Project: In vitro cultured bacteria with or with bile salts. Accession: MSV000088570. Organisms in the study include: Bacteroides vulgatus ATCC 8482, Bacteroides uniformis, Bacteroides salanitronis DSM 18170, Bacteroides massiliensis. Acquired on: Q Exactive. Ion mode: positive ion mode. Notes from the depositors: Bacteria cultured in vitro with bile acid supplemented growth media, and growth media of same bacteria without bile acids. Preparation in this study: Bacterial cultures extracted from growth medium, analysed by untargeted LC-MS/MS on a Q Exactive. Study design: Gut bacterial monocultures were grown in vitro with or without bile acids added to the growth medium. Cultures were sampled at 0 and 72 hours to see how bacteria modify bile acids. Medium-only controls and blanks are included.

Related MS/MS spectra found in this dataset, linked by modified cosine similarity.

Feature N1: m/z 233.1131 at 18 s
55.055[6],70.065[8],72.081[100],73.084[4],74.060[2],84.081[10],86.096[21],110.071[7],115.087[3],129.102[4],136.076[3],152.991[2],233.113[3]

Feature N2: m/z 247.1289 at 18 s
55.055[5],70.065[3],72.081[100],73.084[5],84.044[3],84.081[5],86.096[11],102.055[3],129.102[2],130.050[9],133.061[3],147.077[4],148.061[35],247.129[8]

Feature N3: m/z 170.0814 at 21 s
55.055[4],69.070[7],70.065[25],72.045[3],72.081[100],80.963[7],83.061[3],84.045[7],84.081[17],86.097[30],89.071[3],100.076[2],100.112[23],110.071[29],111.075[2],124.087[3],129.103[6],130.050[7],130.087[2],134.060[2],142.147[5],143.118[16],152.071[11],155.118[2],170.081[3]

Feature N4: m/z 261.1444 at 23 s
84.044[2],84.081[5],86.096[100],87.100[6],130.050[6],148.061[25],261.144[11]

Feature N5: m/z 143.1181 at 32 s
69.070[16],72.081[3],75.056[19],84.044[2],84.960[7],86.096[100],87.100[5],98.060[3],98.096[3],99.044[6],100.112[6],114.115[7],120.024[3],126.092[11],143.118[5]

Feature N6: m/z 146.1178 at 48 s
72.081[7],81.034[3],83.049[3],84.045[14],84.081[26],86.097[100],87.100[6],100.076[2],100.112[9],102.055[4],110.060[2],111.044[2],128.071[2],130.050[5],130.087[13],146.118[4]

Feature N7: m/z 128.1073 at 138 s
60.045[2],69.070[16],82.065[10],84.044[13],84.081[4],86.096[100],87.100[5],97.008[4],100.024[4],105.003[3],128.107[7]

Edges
N4 vs N2: delta m/z 14.016, +CH2
N4 vs N6: delta m/z 115.027, +C4H5NO3
N4 vs N7: delta m/z 133.037, +C4H7NO4
N2 vs N1: delta m/z 14.016, +CH2
N5 vs N7: delta m/z 15.011, +HN
N1 vs N3: delta m/z 63.032, +CH5NO2

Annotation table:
N4: C11H20N2O5, seen as [M+H]+. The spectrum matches Leu-Glu, CC(C)CC(N)C(=O)NC(CCC(=O)O)C(=O)O (MSI level 2). Stereochemistry is not determined.
N2: Fragment formulas: 148.061 C5H10NO4+, 130.050 C5H8NO3+, 86.096 C5H12N+, 72.081 C4H10N+. Ion C10H19N2O5+, likely [M+H]+ of C10H18N2O5; structure open.
N6: Ion formula C7H16NO2+; adduct and structure open.
N7: Fragment formulas: 86.096 C5H12N+, 69.070 C5H9+. Ion formula C7H14NO+; adduct and structure open.
N1: Ion C9H17N2O5+, likely [M+H]+ of C9H16N2O5; structure open.
N5: Fragment formulas: 86.096 C5H12N+, 75.056 C2H7N2O+, 69.070 C5H9+. Ion formula C7H15N2O+; adduct and structure open. Likely class: Carboxylic acids and derivatives.
N3: Ion formula C8H12NO3+; adduct and structure open.
